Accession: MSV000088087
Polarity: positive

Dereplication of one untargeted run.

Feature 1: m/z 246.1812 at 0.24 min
Vs over 50%: 72.0811 [C4H10N+]	84.0809 [C5H10N+]	246.1810 [precursor]. S 20 to 50%: 70.0654 [C4H8N+]	129.1026 [C6H13N2O+]	130.0866 [C6H12NO2+]	147.0767 [C5H11N2O3+]	147.1131 [C6H15N2O2+]	158.0813 [C7H12NO3+]	229.1548 [C11H21N2O3+]. M 5 to 20%: 58.0656 [C3H8N+]	84.0445 [C4H6NO+]	86.0966 [C5H12N+]	110.0603 [C6H8NO+]	112.1123 [C7H14N+]	116.0709 [C5H10NO2+]	129.1388 [C7H17N2+]	130.0502 [C5H8NO3+]	132.0771 [C4H10N3O2+]	138.0553	146.1656 [C7H20N3+]	148.0608	172.0970 [C8H14NO3+]	175.1079 [C7H15N2O3+]	183.1132 [C9H15N2O2+]	202.0387	229.1179	230.1030.
Best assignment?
Ion C11H24N3O3+, likely [M+H]+ of C11H23N3O3; structure open. Class: Carboxylic acids and derivatives.
Candidates for C11H23N3O3 [M+H]+, with the chance of each: N8-succinylspermidine, NCCCNCCCCNC(=O)CCC(=O)O, p=0.45; other, p=0.55

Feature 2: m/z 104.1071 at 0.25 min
Vs over 50%: 104.1071 [precursor]. M 5 to 20%: 58.0656 [C3H8N+ dimethyliminium]	60.0812 [C3H10N+ protonated trimethylamine]	87.0442. W up to 5%: 60.0449 [C2H6NO+]	69.0338	69.0702 [C5H9+]	76.0265	80.0345	86.0602	86.0965 [C5H12N+]	100.0244.
What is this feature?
[M]+ of C5H14NO: Choline, C[N+](C)(C)CCO. Class: Organonitrogen compounds.
Candidates for C5H14NO [M]+, with the chance of each: Choline, C[N+](C)(C)CCO, p=0.92; other, p=0.08

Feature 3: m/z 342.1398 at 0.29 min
Vs over 50%: 85.0285 [C4H5O2+]	97.0285 [C5H5O2+]	127.0393 [C6H7O3+]	145.0499 [C6H9O4+]. S 20 to 50%: 69.0338 [C4H5O+]	81.0337 [C5H5O+]	99.0442 [C5H7O2+]	109.0286 [C6H5O2+]	111.0442 [C6H7O2+]	117.0548 [C5H9O3+]	271.0814 [C12H15O7+]	289.0921 [C12H17O8+]. M 5 to 20%: 83.0493 [C5H7O+]	115.0393 [C5H7O3+]	123.0444 [C7H7O2+]	129.0549 [C6H9O3+]	139.0393 [C7H7O3+]	147.0655 [C6H11O4+]	151.0392 [C8H7O3+]	163.0601 [C6H11O5+]	165.0548 [C9H9O3+]	177.0551 [C10H9O3+]	181.0499 [C9H9O4+]	195.0657 [C10H11O4+]	223.0603 [C11H11O5+]	241.0708 [C11H13O6+]	253.0708 [C12H13O6+]	307.1024 [C12H19O9+].
What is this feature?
Ion C12H24NO10+, likely [M+NH4]+ of C12H20O10; structure open.

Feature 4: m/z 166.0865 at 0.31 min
Vs over 50%: 166.0865 [precursor]. M 5 to 20%: 74.0239 [C2H4NO2+]	84.9598	96.0444 [C5H6NO+]	150.0551 [C8H8NO2+]. W up to 5%: 55.0547 [C4H7+]	56.0500 [C3H6N+]	72.0811	73.0651 [C4H9O+]	75.0266	80.0497 [C5H6N+]	87.0441 [C4H7O2+]	102.0550 [C4H8NO2+]	102.9704	107.0731 [C7H9N+•]	120.0810 [C8H10N+]	121.0888 [C8H11N+•]	122.0603 [C7H8NO+]	122.0921	123.0442 [C7H7O2+]	123.0682	138.0915 [C8H12NO+]	139.0985	140.0570	144.9978	148.0759 [C9H10NO+]	149.0271	151.0630 [C8H9NO2+•].
Annotation?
Ion C9H12NO2+, likely [M+H]+ of C9H11NO2; structure open.
Candidates for C9H11NO2 [M+H]+, with the chance of each: 4-(Dimethylamino)benzoic acid, CN(C)c1ccc(C(=O)O)cc1, p=0.17; other, p=0.83

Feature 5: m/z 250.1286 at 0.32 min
Vs over 50%: 186.1129 [C9H16NO3+]	214.1077 [C10H16NO4+]	232.1181 [C10H18NO5+]. S 20 to 50%: 204.1234 [C9H18NO4+]	250.1286 [precursor]. M 5 to 20%: 70.0661 [C4H8N+]	72.0817 [C4H10N+]	84.0815 [C5H10N+]	97.0292 [C5H5O2+]	118.0865 [C5H12NO2+]	130.0868 [C6H12NO2+]	131.0581	136.0622	150.0917 [C9H12NO+]	168.1022 [C9H14NO2+]	187.1164	196.0973 [C10H14NO3+]	215.1109	233.1197. W up to 5%: 111.0443 [C6H7O2+]	116.0709 [C5H10NO2+]	217.0710.
What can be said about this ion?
Ion C10H20NO6+, likely [M+H]+ of C10H19NO6; structure open.
Candidates for C10H19NO6 [M+H]+, with the chance of each: CC(C)C(NCC1(O)OCC(O)C1O)C(=O)O (in silico), p=0.14; CC(C)C(NCC(=O)C(O)C(O)CO)C(=O)O, p=0.13; O=C(O)CCCCNCC1(O)OCC(O)C1O, p=0.04; other, p=0.69

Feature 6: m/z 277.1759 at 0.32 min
Vs over 50%: 223.1442 [C12H19N2O2+]. S 20 to 50%: 164.1072 [C10H14NO+]. M 5 to 20%: 81.0337 [C5H5O+]	84.0809 [C5H10N+]	86.0966 [C5H12N+]	96.0445 [C5H6NO+]	118.0864 [C5H12NO2+]	128.1073 [C7H14NO+]	130.0866 [C6H12NO2+]	145.1339 [C7H17N2O+]	163.0616	166.0536	224.1478	277.1761 [precursor].
What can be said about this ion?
Ion C12H25N2O5+, likely [M+H]+ of C12H24N2O5; structure open.
Candidates for C12H24N2O5 [M+H]+, with the chance of each: CC(=O)NCCCCCNCC(=O)C(O)C(O)CO (in silico), p=0.15; CC(=O)NCCCCCNCC1(O)OCC(O)C1O (in silico), p=0.05; other, p=0.80

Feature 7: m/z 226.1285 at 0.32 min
Vs over 50%: 85.0285 [C4H5O2+]	145.0499 [C6H9O4+]. S 20 to 50%: 61.0289 [C2H5O2+]	91.0390 [C3H7O3+]	96.0445	97.0285 [C5H5O2+]	110.0715	126.0553	127.0393 [C6H7O3+]	163.0602 [C6H11O5+]. M 5 to 20%: 69.0339 [C4H5O+]	71.0495 [C4H7O+]	73.0287 [C3H5O2+]	84.0809	85.0650 [C5H9O+]	86.0602	87.0442 [C4H7O2+]	99.0441 [C5H7O2+]	101.0598 [C5H9O2+]	108.0445	110.0602	111.0443 [C6H7O2+]	112.0508	140.0346	156.0769	180.1021	208.0974	209.1288.
What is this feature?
Composition C8H20NO6+; not identified further.

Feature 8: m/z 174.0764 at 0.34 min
Vs over 50%: 84.0445 [C4H6NO+]	156.0657 [C7H10NO3+]. S 20 to 50%: 128.0709 [C6H10NO2+]	130.0502 [C5H8NO3+]	130.0866 [C6H12NO2+]. M 5 to 20%: 57.0452	71.0607	72.0810 [C4H10N+]	82.0653 [C5H8N+]	86.0601 [C4H8NO+]	87.0441 [C4H7O2+]	104.0707 [C4H10NO2+]	118.0864 [C5H12NO2+]	128.1073	129.1025	131.0342 [C5H7O4+]	158.0812	174.0764 [precursor]. W up to 5%: 56.0500 [C3H6N+]	70.0654 [C4H8N+]	85.0285 [C4H5O2+]	110.0602 [C6H8NO+]	116.0708 [C5H10NO2+]	143.0818	157.0689	159.0653.
Which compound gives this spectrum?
Composition C7H12NO4+; not identified further. Class: Carboxylic acids and derivatives.
